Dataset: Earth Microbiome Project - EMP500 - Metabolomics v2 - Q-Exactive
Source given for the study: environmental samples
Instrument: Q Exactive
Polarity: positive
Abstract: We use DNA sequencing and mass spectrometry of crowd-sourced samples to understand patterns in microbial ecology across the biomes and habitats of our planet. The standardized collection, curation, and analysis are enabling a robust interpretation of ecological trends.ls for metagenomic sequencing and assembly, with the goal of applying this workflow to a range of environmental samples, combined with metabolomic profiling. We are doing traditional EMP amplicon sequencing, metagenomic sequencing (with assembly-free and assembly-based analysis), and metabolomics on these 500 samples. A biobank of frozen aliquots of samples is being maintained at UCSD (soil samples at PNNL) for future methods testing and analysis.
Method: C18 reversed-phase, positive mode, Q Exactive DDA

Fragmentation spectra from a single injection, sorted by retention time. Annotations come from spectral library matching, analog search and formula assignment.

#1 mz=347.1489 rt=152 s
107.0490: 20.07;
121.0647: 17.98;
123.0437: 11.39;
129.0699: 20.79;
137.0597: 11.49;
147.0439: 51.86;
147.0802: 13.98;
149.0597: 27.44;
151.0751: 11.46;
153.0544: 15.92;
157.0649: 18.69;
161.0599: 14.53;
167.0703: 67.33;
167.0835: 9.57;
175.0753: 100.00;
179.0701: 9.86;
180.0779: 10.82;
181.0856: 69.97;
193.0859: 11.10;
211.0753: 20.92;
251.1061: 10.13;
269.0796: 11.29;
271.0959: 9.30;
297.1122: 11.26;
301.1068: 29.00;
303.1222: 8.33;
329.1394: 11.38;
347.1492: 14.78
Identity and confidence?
The ion is C19H23O6+.
Annotated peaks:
m/z 347.1492 precursor
m/z 303.1222 C17H19O5+
m/z 301.1068 C17H17O5+
m/z 297.1122 C18H17O4+
m/z 271.0959 C16H15O4+
m/z 251.1061 C17H15O2+
m/z 211.0753 C14H11O2+
m/z 193.0859 C11H13O3+
m/z 181.0856 C10H13O3+
m/z 180.0779 C10H12O3+•
m/z 179.0701 C10H11O3+
m/z 175.0753 C11H11O2+
m/z 167.0703 C9H11O3+
m/z 161.0599 C10H9O2+
m/z 157.0649 C11H9O+
m/z 153.0544 C8H9O3+
m/z 151.0751 C9H11O2+
m/z 149.0597 C9H9O2+
m/z 147.0802 C10H11O+
m/z 147.0439 C9H7O2+
m/z 137.0597 C8H9O2+
m/z 129.0699 C10H9+
m/z 123.0437 C7H7O2+
m/z 121.0647 C8H9O+
m/z 107.0490 C7H7O+

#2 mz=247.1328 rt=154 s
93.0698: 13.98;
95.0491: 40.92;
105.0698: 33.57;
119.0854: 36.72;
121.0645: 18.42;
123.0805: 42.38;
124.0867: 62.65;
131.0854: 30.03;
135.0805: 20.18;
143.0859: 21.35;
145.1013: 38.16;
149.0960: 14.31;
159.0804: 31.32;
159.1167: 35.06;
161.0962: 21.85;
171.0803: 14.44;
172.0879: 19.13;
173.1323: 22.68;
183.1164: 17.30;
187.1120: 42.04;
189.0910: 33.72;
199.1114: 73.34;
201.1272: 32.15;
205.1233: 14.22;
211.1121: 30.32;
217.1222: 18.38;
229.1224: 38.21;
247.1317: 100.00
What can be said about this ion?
The ion is C15H19O3+.
Annotated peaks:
m/z 247.1317 precursor
m/z 229.1224 C15H17O2+
m/z 217.1222 C14H17O2+
m/z 211.1121 C15H15O+
m/z 201.1272 C14H17O+
m/z 199.1114 C14H15O+
m/z 189.0910 C12H13O2+
m/z 187.1120 C13H15O+
m/z 183.1164 C14H15+
m/z 173.1323 C13H17+
m/z 172.0879 C12H12O+•
m/z 171.0803 C12H11O+
m/z 161.0962 C11H13O+
m/z 159.1167 C12H15+
m/z 159.0804 C11H11O+
m/z 149.0960 C10H13O+
m/z 145.1013 C11H13+
m/z 143.0859 C11H11+
m/z 135.0805 C9H11O+
m/z 131.0854 C10H11+
m/z 123.0805 C8H11O+
m/z 121.0645 C8H9O+
m/z 119.0854 C9H11+
m/z 105.0698 C8H9+
m/z 95.0491 C6H7O+
m/z 93.0698 C7H9+

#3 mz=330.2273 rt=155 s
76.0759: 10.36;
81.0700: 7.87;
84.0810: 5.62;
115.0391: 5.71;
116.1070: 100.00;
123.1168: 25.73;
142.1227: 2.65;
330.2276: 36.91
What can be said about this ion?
Likely formula C17H31NO5 ([M+H]+, ion C17H32NO5+). Class: Fatty Acyls.
Ranked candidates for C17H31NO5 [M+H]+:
0.09 COCCN1C(C)(C)CC(OC(=O)CCCC(=O)O)CC1(C)C (in silico)
0.06 COCCN1C(C)(C)CC(OC(=O)CCC(=O)OC)CC1(C)C (in silico)
0.85 something else
Annotated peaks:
m/z 330.2276 precursor
m/z 123.1168 C9H15+
m/z 116.1070 C6H14NO+
m/z 115.0391 C5H7O3+
m/z 84.0810 C5H10N+
m/z 81.0700 C6H9+
m/z 76.0759 C3H10NO+

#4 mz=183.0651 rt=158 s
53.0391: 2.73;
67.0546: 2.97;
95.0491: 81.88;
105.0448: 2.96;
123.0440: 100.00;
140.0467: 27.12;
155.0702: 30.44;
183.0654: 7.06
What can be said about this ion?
Putatively Syringaldehyde (C9H10O4, [M+H]+): COc1cc(C=O)cc(OC)c1O. Compound class: Phenols.
Annotated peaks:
m/z 183.0654 precursor
m/z 155.0702 C8H11O3+
m/z 140.0467 C7H8O3+•
m/z 123.0440 C7H7O2+
m/z 95.0491 C6H7O+
m/z 67.0546 C5H7+
m/z 53.0391 C4H5+

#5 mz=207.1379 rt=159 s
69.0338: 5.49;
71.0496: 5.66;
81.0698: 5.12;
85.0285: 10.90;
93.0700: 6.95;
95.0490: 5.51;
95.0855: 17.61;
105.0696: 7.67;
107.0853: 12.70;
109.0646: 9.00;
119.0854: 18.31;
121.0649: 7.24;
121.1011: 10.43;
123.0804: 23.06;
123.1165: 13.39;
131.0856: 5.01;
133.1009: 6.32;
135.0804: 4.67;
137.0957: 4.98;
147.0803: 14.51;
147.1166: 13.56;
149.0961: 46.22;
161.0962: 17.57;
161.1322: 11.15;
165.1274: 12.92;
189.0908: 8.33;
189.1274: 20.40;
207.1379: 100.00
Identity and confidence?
The ion is C13H19O2+.
Annotated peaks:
m/z 207.1379 precursor
m/z 189.1274 C13H17O+
m/z 165.1274 C11H17O+
m/z 161.1322 C12H17+
m/z 161.0962 C11H13O+
m/z 149.0961 C10H13O+
m/z 147.1166 C11H15+
m/z 147.0803 C10H11O+
m/z 137.0957 C9H13O+
m/z 135.0804 C9H11O+
m/z 131.0856 C10H11+
m/z 123.1165 C9H15+
m/z 123.0804 C8H11O+
m/z 121.0649 C8H9O+
m/z 119.0854 C9H11+
m/z 109.0646 C7H9O+
m/z 107.0853 C8H11+
m/z 105.0696 C8H9+
m/z 95.0855 C7H11+
m/z 95.0490 C6H7O+
m/z 93.0700 C7H9+
m/z 85.0285 C4H5O2+
m/z 81.0698 C6H9+
m/z 71.0496 C4H7O+
m/z 69.0338 C4H5O+

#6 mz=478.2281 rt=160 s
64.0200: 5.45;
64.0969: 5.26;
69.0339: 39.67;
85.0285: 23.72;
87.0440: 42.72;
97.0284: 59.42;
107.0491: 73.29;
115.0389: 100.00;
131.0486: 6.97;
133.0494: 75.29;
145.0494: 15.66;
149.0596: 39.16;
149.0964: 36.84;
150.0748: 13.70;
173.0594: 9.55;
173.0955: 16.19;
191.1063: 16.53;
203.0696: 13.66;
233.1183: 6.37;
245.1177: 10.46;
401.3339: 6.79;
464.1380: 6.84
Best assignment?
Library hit: CC(CCc1ccc(O)cc1)OC1OC(COC2OCC(O)(CO)C2O)C(O)C(O)C1O; C21H32O11; [M+NH4]+. No standard was run, so an isomer is possible. Class: Lipids and lipid-like molecules / Fatty Acyls.
Annotated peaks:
m/z 245.1177 C15H17O3+
m/z 203.0696 C12H11O3+
m/z 191.1063 C12H15O2+
m/z 173.0955 C12H13O+
m/z 173.0594 C11H9O2+
m/z 149.0964 C10H13O+
m/z 149.0596 C9H9O2+
m/z 145.0494 C6H9O4+
m/z 133.0494 C5H9O4+
m/z 131.0486 C9H7O+
m/z 115.0389 C5H7O3+
m/z 107.0491 C7H7O+
m/z 97.0284 C5H5O2+
m/z 87.0440 C4H7O2+
m/z 85.0285 C4H5O2+
m/z 69.0339 C4H5O+

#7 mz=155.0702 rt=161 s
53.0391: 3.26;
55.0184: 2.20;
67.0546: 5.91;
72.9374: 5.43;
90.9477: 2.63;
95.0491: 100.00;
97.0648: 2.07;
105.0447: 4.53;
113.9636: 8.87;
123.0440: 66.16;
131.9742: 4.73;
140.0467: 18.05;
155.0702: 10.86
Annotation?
The ion is C8H11O3+. May be an in-source fragment.
Annotated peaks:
m/z 155.0702 precursor
m/z 140.0467 C7H8O3+•
m/z 123.0440 C7H7O2+
m/z 95.0491 C6H7O+
m/z 67.0546 C5H7+

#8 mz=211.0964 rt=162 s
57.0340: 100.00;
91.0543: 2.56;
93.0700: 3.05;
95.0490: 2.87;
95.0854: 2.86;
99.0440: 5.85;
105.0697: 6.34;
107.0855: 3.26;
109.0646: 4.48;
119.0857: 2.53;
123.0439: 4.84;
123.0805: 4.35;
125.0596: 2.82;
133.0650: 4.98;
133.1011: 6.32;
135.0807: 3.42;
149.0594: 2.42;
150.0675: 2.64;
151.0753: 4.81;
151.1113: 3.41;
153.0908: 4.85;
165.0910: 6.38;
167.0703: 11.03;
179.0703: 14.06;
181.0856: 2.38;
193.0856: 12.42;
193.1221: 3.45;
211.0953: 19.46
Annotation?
Likely formula C11H14O4 ([M+H]+, ion C11H15O4+).
Ranked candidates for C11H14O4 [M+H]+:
0.16 Propiosyringone, CCC(=O)c1cc(OC)c(O)c(OC)c1
0.84 something else
Annotated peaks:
m/z 211.0953 precursor
m/z 193.0856 C11H13O3+
m/z 179.0703 C10H11O3+
m/z 167.0703 C9H11O3+
m/z 165.0910 C10H13O2+
m/z 153.0908 C9H13O2+
m/z 151.0753 C9H11O2+
m/z 133.0650 C9H9O+
m/z 123.0805 C8H11O+
m/z 123.0439 C7H7O2+
m/z 109.0646 C7H9O+
m/z 105.0697 C8H9+
m/z 99.0440 C5H7O2+
m/z 57.0340 C3H5O+

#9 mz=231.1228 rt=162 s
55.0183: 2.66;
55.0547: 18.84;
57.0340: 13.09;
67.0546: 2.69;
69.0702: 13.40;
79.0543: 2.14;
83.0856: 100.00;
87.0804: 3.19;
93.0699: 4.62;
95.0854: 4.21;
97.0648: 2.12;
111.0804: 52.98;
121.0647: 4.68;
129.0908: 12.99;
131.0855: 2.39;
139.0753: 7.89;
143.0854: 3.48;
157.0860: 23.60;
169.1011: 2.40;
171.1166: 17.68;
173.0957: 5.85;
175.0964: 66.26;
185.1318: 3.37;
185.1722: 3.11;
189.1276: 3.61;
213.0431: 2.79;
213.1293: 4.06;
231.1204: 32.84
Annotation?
The ion is C11H19O5+.
Ranked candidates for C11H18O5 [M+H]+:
0.24 8-(oxiran-2-ylmethoxy)-8-oxooctanoic acid, O=C(O)CCCCCCC(=O)OCC1CO1
0.03 O=C1CCCCCCC(=O)OC(CO)CO1 (in silico)
0.73 something else
Annotated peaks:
m/z 231.1204 precursor
m/z 175.0964 C8H15O4+
m/z 157.0860 C8H13O3+
m/z 139.0753 C8H11O2+
m/z 129.0908 C7H13O2+
m/z 121.0647 C8H9O+
m/z 111.0804 C7H11O+
m/z 95.0854 C7H11+
m/z 93.0699 C7H9+
m/z 83.0856 C6H11+
m/z 69.0702 C5H9+
m/z 57.0340 C3H5O+
m/z 55.0547 C4H7+

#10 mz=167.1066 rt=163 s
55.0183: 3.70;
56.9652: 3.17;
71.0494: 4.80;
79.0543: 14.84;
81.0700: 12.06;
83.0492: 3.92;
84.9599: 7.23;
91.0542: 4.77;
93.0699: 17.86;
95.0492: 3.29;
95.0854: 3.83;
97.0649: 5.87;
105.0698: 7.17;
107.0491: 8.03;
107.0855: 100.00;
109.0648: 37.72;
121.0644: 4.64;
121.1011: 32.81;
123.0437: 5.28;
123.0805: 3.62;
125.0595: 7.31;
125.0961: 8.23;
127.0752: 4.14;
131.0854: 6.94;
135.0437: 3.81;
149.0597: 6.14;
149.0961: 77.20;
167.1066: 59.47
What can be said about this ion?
The ion is C10H15O2+.
Annotated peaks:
m/z 167.1066 precursor
m/z 149.0961 C10H13O+
m/z 131.0854 C10H11+
m/z 127.0752 C7H11O2+
m/z 125.0961 C8H13O+
m/z 125.0595 C7H9O2+
m/z 123.0437 C7H7O2+
m/z 121.0644 C8H9O+
m/z 109.0648 C7H9O+
m/z 107.0855 C8H11+
m/z 107.0491 C7H7O+
m/z 105.0698 C8H9+
m/z 97.0649 C6H9O+
m/z 93.0699 C7H9+
m/z 91.0542 C7H7+
m/z 81.0700 C6H9+
m/z 79.0543 C6H7+
m/z 71.0494 C4H7O+

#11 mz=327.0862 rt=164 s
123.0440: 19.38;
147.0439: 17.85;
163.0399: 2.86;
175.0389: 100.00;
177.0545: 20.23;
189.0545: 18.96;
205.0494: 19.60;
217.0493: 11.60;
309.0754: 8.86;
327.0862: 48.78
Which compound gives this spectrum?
The ion is C18H15O6+. Class: Flavonoids.
Annotated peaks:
m/z 327.0862 precursor
m/z 309.0754 C18H13O5+
m/z 217.0493 C12H9O4+
m/z 205.0494 C11H9O4+
m/z 189.0545 C11H9O3+
m/z 177.0545 C10H9O3+
m/z 175.0389 C10H7O3+
m/z 147.0439 C9H7O2+
m/z 123.0440 C7H7O2+

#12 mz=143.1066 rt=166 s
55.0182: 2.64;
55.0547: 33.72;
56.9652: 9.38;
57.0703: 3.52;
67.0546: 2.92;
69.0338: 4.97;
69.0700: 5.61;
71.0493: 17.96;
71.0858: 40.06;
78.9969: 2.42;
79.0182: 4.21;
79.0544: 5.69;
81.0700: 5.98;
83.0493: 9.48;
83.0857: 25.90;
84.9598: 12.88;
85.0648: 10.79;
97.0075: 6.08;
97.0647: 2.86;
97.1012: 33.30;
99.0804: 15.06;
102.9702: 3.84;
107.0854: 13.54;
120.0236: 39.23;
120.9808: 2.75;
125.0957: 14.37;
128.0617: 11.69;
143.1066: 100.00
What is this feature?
The ion is C8H15O2+.
Ranked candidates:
0.08 Octane-2,3-dione, CCCCCC(=O)C(C)=O as [M+H]+
0.05 3,5-dihydroxyoctanal, CCCC(O)CC(O)CC=O as [M+H-H2O]+
0.03 1,2-dihydroxyoctan-3-one, CCCCCC(=O)C(O)CO as [M+H-H2O]+
0.84 something else
Annotated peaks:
m/z 143.1066 precursor
m/z 125.0957 C8H13O+
m/z 107.0854 C8H11+
m/z 99.0804 C6H11O+
m/z 97.1012 C7H13+
m/z 97.0647 C6H9O+
m/z 85.0648 C5H9O+
m/z 83.0857 C6H11+
m/z 83.0493 C5H7O+
m/z 81.0700 C6H9+
m/z 79.0544 C6H7+
m/z 71.0858 C5H11+
m/z 71.0493 C4H7O+
m/z 69.0700 C5H9+
m/z 69.0338 C4H5O+
m/z 67.0546 C5H7+
m/z 57.0703 C4H9+
m/z 55.0547 C4H7+
m/z 55.0182 C3H3O+

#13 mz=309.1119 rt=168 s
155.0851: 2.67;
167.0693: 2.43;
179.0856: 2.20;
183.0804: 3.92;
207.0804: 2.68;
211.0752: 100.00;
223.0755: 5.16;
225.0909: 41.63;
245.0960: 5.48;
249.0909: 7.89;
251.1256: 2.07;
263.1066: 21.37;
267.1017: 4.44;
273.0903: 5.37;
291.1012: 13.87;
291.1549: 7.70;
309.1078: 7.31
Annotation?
The ion is C19H17O4+.
Annotated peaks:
m/z 291.1012 C19H15O3+
m/z 273.0903 C19H13O2+
m/z 267.1017 C17H15O3+
m/z 263.1066 C18H15O2+
m/z 249.0909 C17H13O2+
m/z 245.0960 C18H13O+
m/z 225.0909 C15H13O2+
m/z 223.0755 C15H11O2+
m/z 211.0752 C14H11O2+

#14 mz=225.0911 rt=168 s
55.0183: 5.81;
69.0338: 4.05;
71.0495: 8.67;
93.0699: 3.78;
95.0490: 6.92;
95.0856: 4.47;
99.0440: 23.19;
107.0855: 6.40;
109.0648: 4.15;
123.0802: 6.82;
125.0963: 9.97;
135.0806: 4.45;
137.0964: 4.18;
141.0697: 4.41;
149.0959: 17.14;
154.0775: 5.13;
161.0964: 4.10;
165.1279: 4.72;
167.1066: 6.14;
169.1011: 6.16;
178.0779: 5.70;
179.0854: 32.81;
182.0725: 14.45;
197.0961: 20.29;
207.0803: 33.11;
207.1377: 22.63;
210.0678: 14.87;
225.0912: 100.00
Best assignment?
The ion is C15H13O2+.
Annotated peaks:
m/z 225.0912 precursor
m/z 210.0678 C14H10O2+•
m/z 207.0803 C15H11O+
m/z 197.0961 C14H13O+
m/z 182.0725 C13H10O+•
m/z 179.0854 C14H11+
m/z 178.0779 C14H10+•
m/z 169.1011 C13H13+
m/z 154.0775 C12H10+•
m/z 141.0697 C11H9+
m/z 109.0648 C7H9O+
m/z 99.0440 C5H7O2+
m/z 95.0490 C6H7O+
m/z 93.0699 C7H9+
m/z 71.0495 C4H7O+
m/z 69.0338 C4H5O+
m/z 55.0183 C3H3O+

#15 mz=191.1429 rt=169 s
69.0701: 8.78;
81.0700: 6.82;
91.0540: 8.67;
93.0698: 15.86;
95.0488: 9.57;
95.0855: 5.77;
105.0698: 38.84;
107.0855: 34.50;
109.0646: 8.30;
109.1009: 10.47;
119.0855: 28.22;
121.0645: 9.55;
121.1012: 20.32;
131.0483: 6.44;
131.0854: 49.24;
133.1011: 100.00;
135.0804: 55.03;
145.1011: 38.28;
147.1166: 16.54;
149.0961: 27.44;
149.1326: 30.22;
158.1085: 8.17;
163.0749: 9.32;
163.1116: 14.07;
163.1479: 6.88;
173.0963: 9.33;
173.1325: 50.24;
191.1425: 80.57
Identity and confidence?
The ion is C13H19O+.
Annotated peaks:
m/z 191.1425 precursor
m/z 173.1325 C13H17+
m/z 163.1479 C12H19+
m/z 163.1116 C11H15O+
m/z 149.1326 C11H17+
m/z 149.0961 C10H13O+
m/z 147.1166 C11H15+
m/z 145.1011 C11H13+
m/z 135.0804 C9H11O+
m/z 131.0854 C10H11+
m/z 121.0645 C8H9O+
m/z 119.0855 C9H11+
m/z 109.1009 C8H13+
m/z 109.0646 C7H9O+
m/z 107.0855 C8H11+
m/z 105.0698 C8H9+
m/z 95.0855 C7H11+
m/z 95.0488 C6H7O+
m/z 93.0698 C7H9+
m/z 91.0540 C7H7+
m/z 81.0700 C6H9+
m/z 69.0701 C5H9+

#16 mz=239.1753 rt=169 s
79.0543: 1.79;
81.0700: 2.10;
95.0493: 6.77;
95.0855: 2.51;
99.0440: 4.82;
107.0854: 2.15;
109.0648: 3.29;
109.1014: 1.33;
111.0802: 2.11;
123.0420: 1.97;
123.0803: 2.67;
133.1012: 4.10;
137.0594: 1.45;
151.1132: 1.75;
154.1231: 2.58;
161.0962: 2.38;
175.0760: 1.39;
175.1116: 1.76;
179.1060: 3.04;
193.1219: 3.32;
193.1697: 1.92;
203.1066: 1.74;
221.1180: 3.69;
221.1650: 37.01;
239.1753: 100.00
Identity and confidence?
The ion is C13H23N2O2+.
Annotated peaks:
m/z 239.1753 precursor
m/z 221.1650 C13H21N2O+
m/z 193.1697 C12H21N2+
m/z 193.1219 C12H17O2+
m/z 179.1060 C11H15O2+
m/z 175.1116 C12H15O+
m/z 161.0962 C11H13O+
m/z 154.1231 C9H16NO+
m/z 123.0803 C8H11O+
m/z 111.0802 C7H11O+
m/z 109.0648 C7H9O+
m/z 107.0854 C8H11+
m/z 99.0440 C5H7O2+
m/z 95.0855 C7H11+
m/z 95.0493 C6H7O+
m/z 81.0700 C6H9+
m/z 79.0543 C6H7+

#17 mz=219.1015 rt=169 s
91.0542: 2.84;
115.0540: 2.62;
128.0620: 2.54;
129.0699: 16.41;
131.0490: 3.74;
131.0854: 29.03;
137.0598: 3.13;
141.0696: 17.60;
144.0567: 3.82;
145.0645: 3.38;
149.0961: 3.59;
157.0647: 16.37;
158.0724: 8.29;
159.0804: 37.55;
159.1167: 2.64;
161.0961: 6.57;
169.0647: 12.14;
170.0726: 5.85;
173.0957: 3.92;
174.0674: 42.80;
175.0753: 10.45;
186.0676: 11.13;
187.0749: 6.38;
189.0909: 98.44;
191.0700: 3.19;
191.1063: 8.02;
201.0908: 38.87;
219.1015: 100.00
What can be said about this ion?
The ion is C13H15O3+.
Annotated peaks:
m/z 219.1015 precursor
m/z 201.0908 C13H13O2+
m/z 191.1063 C12H15O2+
m/z 189.0909 C12H13O2+
m/z 187.0749 C12H11O2+
m/z 186.0676 C12H10O2+•
m/z 175.0753 C11H11O2+
m/z 174.0674 C11H10O2+•
m/z 169.0647 C12H9O+
m/z 161.0961 C11H13O+
m/z 159.0804 C11H11O+
m/z 157.0647 C11H9O+
m/z 141.0696 C11H9+
m/z 131.0854 C10H11+
m/z 129.0699 C10H9+

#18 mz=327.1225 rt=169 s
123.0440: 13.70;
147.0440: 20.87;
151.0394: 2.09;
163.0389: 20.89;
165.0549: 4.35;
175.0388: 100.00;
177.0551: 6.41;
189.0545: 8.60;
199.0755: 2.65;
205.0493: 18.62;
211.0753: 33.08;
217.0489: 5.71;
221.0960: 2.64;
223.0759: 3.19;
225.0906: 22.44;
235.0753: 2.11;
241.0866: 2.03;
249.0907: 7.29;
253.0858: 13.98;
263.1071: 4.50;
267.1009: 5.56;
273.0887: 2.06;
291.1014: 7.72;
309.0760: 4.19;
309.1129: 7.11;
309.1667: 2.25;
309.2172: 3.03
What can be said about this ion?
The ion is C19H19O5+.
Annotated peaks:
m/z 309.1129 C19H17O4+
m/z 291.1014 C19H15O3+
m/z 267.1009 C17H15O3+
m/z 263.1071 C18H15O2+
m/z 253.0858 C16H13O3+
m/z 249.0907 C17H13O2+
m/z 225.0906 C15H13O2+
m/z 217.0489 C12H9O4+
m/z 211.0753 C14H11O2+
m/z 205.0493 C11H9O4+
m/z 189.0545 C11H9O3+
m/z 177.0551 C10H9O3+
m/z 175.0388 C10H7O3+
m/z 165.0549 C9H9O3+
m/z 163.0389 C9H7O3+
m/z 147.0440 C9H7O2+
m/z 123.0440 C7H7O2+

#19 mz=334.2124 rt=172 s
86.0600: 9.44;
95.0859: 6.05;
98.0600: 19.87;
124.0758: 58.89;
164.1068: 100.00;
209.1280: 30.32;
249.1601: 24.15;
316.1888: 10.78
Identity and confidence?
Likely formula C18H27N3O3 ([M+H]+, ion C18H28N3O3+).
Ranked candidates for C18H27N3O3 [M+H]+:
0.07 O=C1CCCN1C=CCC(CCN1CCCC1=O)N1CCCC1=O (in silico)
0.03 O=C1CCCN1C1CC(N2CCCC2=O)CC(N2CCCC2=O)C1 (in silico)
0.90 something else
Annotated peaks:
m/z 249.1601 C14H21N2O2+
m/z 209.1280 C11H17N2O2+
m/z 164.1068 C10H14NO+
m/z 124.0758 C7H10NO+
m/z 98.0600 C5H8NO+
m/z 95.0859 C7H11+
m/z 86.0600 C4H8NO+

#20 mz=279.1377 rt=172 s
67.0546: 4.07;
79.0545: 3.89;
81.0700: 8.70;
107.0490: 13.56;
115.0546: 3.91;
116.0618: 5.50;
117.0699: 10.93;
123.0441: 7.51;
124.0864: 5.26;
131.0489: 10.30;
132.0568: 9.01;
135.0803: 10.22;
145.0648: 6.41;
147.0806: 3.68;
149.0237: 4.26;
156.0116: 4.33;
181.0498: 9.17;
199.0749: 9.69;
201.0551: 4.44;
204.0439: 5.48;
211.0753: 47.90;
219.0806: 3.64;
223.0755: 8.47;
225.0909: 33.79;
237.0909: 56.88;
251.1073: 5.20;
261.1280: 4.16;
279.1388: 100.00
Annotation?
The ion is C19H19O2+.
Annotated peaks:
m/z 279.1388 precursor
m/z 261.1280 C19H17O+
m/z 251.1073 C17H15O2+
m/z 237.0909 C16H13O2+
m/z 225.0909 C15H13O2+
m/z 223.0755 C15H11O2+
m/z 219.0806 C16H11O+
m/z 211.0753 C14H11O2+
m/z 199.0749 C13H11O2+
m/z 147.0806 C10H11O+
m/z 145.0648 C10H9O+
m/z 135.0803 C9H11O+
m/z 132.0568 C9H8O+•
m/z 131.0489 C9H7O+
m/z 123.0441 C7H7O2+
m/z 117.0699 C9H9+
m/z 115.0546 C9H7+
m/z 107.0490 C7H7O+
m/z 81.0700 C6H9+
m/z 79.0545 C6H7+
m/z 67.0546 C5H7+
